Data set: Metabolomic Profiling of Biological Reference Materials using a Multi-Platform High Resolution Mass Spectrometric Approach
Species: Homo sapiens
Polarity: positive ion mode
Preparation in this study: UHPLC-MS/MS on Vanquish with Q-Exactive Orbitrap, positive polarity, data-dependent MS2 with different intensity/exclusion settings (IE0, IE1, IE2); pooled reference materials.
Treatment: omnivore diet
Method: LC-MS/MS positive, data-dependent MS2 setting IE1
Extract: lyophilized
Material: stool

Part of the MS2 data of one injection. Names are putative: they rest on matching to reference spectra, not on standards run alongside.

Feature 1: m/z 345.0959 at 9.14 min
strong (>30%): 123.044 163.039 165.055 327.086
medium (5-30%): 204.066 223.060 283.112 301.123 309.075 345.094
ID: Composition C18H17O7+; not identified further.
Annotated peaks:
  m/z 123.044 C7H7O2+
  m/z 163.039 C9H7O3+
  m/z 165.055 C9H9O3+
  m/z 223.060 C11H11O5+
  m/z 309.075 C18H13O5+
  m/z 327.086 C18H15O6+
  m/z 345.094 C18H17O7+ (precursor)

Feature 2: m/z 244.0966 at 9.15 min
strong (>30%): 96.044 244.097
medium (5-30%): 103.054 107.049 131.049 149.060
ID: Composition C14H14NO3+; not identified further.
Annotated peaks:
  m/z 96.044 C5H6NO+
  m/z 103.054 C8H7+
  m/z 107.049 C7H7O+
  m/z 131.049 C9H7O+
  m/z 149.060 C9H9O2+
  m/z 244.097 C14H14NO3+ (precursor)
Candidates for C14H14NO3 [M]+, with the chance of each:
  2-(3-hydroxypyridin-1-ium-1-yl)-3-phenylpropanoate, O=C(O)C(Cc1ccccc1)[n+]1cccc(O)c1: 0.30
  something else: 0.70

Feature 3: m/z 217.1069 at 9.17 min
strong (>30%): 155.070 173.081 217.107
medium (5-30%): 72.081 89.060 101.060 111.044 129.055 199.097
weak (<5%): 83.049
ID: Composition C10H17O5+; not identified further.
Annotated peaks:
  m/z 83.049 C5H7O+
  m/z 89.060 C4H9O2+
  m/z 101.060 C5H9O2+
  m/z 111.044 C6H7O2+
  m/z 129.055 C6H9O3+
  m/z 155.070 C8H11O3+
  m/z 173.081 C8H13O4+
  m/z 199.097 C10H15O4+
  m/z 217.107 C10H17O5+ (precursor)

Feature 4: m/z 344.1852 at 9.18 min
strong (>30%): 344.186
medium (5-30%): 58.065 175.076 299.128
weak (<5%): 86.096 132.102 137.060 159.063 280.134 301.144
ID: Composition C20H26NO4+; not identified further. Class: Isoquinolines and derivatives.
Annotated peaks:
  m/z 58.065 C3H8N+
  m/z 86.096 C5H12N+
  m/z 132.102 C6H14NO2+
  m/z 137.060 C8H9O2+
  m/z 175.076 C11H11O2+
  m/z 299.128 C18H19O4+
  m/z 301.144 C18H21O4+
  m/z 344.186 C20H26NO4+ (precursor)

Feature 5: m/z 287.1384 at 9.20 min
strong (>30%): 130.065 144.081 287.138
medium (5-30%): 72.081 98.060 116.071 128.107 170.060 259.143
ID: Composition C16H19N2O3+; not identified further. Class: Carboxylic acids and derivatives.
Annotated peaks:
  m/z 72.081 C4H10N+
  m/z 98.060 C5H8NO+
  m/z 116.071 C5H10NO2+
  m/z 128.107 C7H14NO+
  m/z 130.065 C9H8N+
  m/z 144.081 C10H10N+
  m/z 170.060 C11H8NO+
  m/z 259.143 C15H19N2O2+
  m/z 287.138 C16H19N2O3+ (precursor)

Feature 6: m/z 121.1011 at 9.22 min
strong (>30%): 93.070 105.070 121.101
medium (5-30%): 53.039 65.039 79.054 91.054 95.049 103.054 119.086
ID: Composition C9H13+; not identified further.
Annotated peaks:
  m/z 53.039 C4H5+
  m/z 65.039 C5H5+
  m/z 79.054 C6H7+
  m/z 91.054 C7H7+
  m/z 93.070 C7H9+
  m/z 105.070 C8H9+
  m/z 121.101 C9H13+ (precursor)

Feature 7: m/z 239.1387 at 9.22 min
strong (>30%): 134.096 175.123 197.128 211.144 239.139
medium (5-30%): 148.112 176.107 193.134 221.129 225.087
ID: C12H19N2O3+; most likely C12H18N2O3 as [M+H]+. No structure assigned. Class: Carboxylic acids and derivatives.
Annotated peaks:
  m/z 134.096 C9H12N+
  m/z 148.112 C10H14N+
  m/z 175.123 C11H15N2+
  m/z 176.107 C11H14NO+
  m/z 193.134 C11H17N2O+
  m/z 197.128 C10H17N2O2+
  m/z 211.144 C11H19N2O2+
  m/z 239.139 C12H19N2O3+ (precursor)
Candidates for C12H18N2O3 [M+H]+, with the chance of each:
  CC(=O)NC(CCCCn1cccc1)C(=O)O (in silico): 0.13
  CC(=O)c1cccn1CCCCC(N)C(=O)O (in silico): 0.06
  something else: 0.81

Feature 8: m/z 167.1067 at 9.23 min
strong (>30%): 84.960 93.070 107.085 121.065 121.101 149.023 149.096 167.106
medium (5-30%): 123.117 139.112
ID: Composition C10H15O2+; not identified further.
Annotated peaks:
  m/z 93.070 C7H9+
  m/z 107.085 C8H11+
  m/z 121.065 C8H9O+
  m/z 121.101 C9H13+
  m/z 123.117 C9H15+
  m/z 139.112 C9H15O+
  m/z 149.096 C10H13O+
  m/z 167.106 C10H15O2+ (precursor)

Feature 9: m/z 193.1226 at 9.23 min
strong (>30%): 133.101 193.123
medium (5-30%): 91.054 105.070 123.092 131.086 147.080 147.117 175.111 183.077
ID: Composition C12H17O2+; not identified further.
Annotated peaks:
  m/z 91.054 C7H7+
  m/z 105.070 C8H9+
  m/z 131.086 C10H11+
  m/z 133.101 C10H13+
  m/z 147.080 C10H11O+
  m/z 147.117 C11H15+
  m/z 175.111 C12H15O+
  m/z 193.123 C12H17O2+ (precursor)

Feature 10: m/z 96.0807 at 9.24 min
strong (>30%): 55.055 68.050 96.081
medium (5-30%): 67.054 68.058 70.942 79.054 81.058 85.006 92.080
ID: Composition C6H10N+; not identified further.
Annotated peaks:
  m/z 55.055 C4H7+
  m/z 67.054 C5H7+
  m/z 68.050 C4H6N+
  m/z 79.054 C6H7+
  m/z 96.081 C6H10N+ (precursor)

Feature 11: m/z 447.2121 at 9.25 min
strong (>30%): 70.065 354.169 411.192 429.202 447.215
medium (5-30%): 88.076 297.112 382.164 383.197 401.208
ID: Composition C23H31N2O7+; not identified further.
Annotated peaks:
  m/z 70.065 C4H8N+
  m/z 88.076 C4H10NO+
  m/z 297.112 C18H17O4+
  m/z 354.169 C21H24NO4+
  m/z 382.164 C22H24NO5+
  m/z 383.197 C22H27N2O4+
  m/z 401.208 C22H29N2O5+
  m/z 411.192 C23H27N2O5+
  m/z 429.202 C23H29N2O6+
  m/z 447.215 C23H31N2O7+ (precursor)

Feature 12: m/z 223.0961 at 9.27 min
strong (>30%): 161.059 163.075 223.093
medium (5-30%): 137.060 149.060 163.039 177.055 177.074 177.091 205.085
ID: C12H15O4+; most likely C12H14O4 as [M+H]+. No structure assigned.
Annotated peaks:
  m/z 137.060 C8H9O2+
  m/z 149.060 C9H9O2+
  m/z 161.059 C10H9O2+
  m/z 163.039 C9H7O3+
  m/z 163.075 C10H11O2+
  m/z 177.055 C10H9O3+
  m/z 177.091 C11H13O2+
  m/z 205.085 C12H13O3+

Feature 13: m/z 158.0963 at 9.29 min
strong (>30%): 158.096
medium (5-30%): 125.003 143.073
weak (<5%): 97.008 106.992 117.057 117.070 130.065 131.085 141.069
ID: Composition C11H12N+; not identified further.
Annotated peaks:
  m/z 117.070 C9H9+
  m/z 130.065 C9H8N+
  m/z 131.085 C10H11+
  m/z 141.069 C11H9+
  m/z 143.073 C10H9N+•
  m/z 158.096 C11H12N+ (precursor)

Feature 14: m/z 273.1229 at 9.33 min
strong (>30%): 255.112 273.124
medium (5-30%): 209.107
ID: C15H17N2O3+; most likely C15H16N2O3 as [M+H]+. No structure assigned.
Annotated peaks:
  m/z 209.107 C14H13N2+
  m/z 255.112 C15H15N2O2+
  m/z 273.124 C15H17N2O3+ (precursor)
Candidates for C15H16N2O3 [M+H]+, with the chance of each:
  2-morpholin-4-yl-5-pyrrol-1-ylbenzoic acid, O=C(O)c1cc(-n2cccc2)ccc1N1CCOCC1: 0.49
  something else: 0.51

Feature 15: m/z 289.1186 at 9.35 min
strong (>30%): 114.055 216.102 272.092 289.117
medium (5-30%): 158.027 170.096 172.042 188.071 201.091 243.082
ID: Composition C15H17N2O4+; not identified further.
Annotated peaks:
  m/z 114.055 C5H8NO2+
  m/z 170.096 C12H12N+
  m/z 188.071 C11H10NO2+
  m/z 201.091 C13H13O2+
  m/z 216.102 C13H14NO2+
  m/z 272.092 C15H14NO4+
  m/z 289.117 C15H17N2O4+ (precursor)

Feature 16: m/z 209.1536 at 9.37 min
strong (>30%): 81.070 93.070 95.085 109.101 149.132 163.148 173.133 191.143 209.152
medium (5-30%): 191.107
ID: Composition C13H21O2+; not identified further.
Annotated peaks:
  m/z 81.070 C6H9+
  m/z 93.070 C7H9+
  m/z 95.085 C7H11+
  m/z 109.101 C8H13+
  m/z 149.132 C11H17+
  m/z 163.148 C12H19+
  m/z 173.133 C13H17+
  m/z 191.143 C13H19O+
  m/z 209.152 C13H21O2+ (precursor)

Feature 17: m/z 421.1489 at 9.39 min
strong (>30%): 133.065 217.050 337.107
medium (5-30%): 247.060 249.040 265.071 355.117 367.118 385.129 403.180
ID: C21H25O9+; most likely C21H24O9 as [M+H]+. No structure assigned.
Annotated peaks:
  m/z 133.065 C9H9O+
  m/z 217.050 C12H9O4+
  m/z 247.060 C13H11O5+
  m/z 249.040 C12H9O6+
  m/z 265.071 C13H13O6+
  m/z 337.107 C20H17O5+
  m/z 355.117 C20H19O6+
  m/z 367.118 C21H19O6+
  m/z 385.129 C21H21O7+
Candidates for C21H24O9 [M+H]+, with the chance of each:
  OCC1OC(c2c(O)cc3c(c2O)CCC(c2ccc(O)cc2)O3)C(O)C(O)C1O (in silico): 0.11
  something else: 0.89

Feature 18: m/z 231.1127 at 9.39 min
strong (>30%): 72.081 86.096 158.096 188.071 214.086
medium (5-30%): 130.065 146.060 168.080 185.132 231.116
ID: Tentative: Tetrahydroharman-3-carboxylic acid (C13H14N2O2, [M+H]+), CC1NC(C(=O)O)Cc2c1[nH]c1ccccc21, or a close isomer.
Annotated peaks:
  m/z 130.065 C9H8N+
  m/z 146.060 C9H8NO+
  m/z 158.096 C11H12N+
  m/z 168.080 C12H10N+
  m/z 188.071 C11H10NO2+
  m/z 214.086 C13H12NO2+

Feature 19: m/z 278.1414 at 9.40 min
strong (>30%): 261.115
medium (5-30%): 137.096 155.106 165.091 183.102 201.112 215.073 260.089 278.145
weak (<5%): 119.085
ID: C12H24NO4S+; most likely C12H20O4S as [M+NH4]+. No structure assigned.
Annotated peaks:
  m/z 119.085 C9H11+
  m/z 137.096 C9H13O+
  m/z 155.106 C9H15O2+
  m/z 165.091 C10H13O2+
  m/z 183.102 C10H15O3+
  m/z 201.112 C10H17O4+
  m/z 215.073 C10H15O3S+
  m/z 261.115 C12H21O4S+
  m/z 278.145 C12H24NO4S+ (precursor)

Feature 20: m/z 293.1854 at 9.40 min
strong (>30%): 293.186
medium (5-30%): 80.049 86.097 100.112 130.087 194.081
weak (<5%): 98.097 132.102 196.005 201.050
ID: Ion formula probably C16H25N2O3+.
Annotated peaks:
  m/z 80.049 C5H6N+
  m/z 86.097 C5H12N+
  m/z 98.097 C6H12N+
  m/z 100.112 C6H14N+
  m/z 130.087 C6H12NO2+
  m/z 132.102 C6H14NO2+
  m/z 194.081 C10H12NO3+
  m/z 293.186 C16H25N2O3+ (precursor)
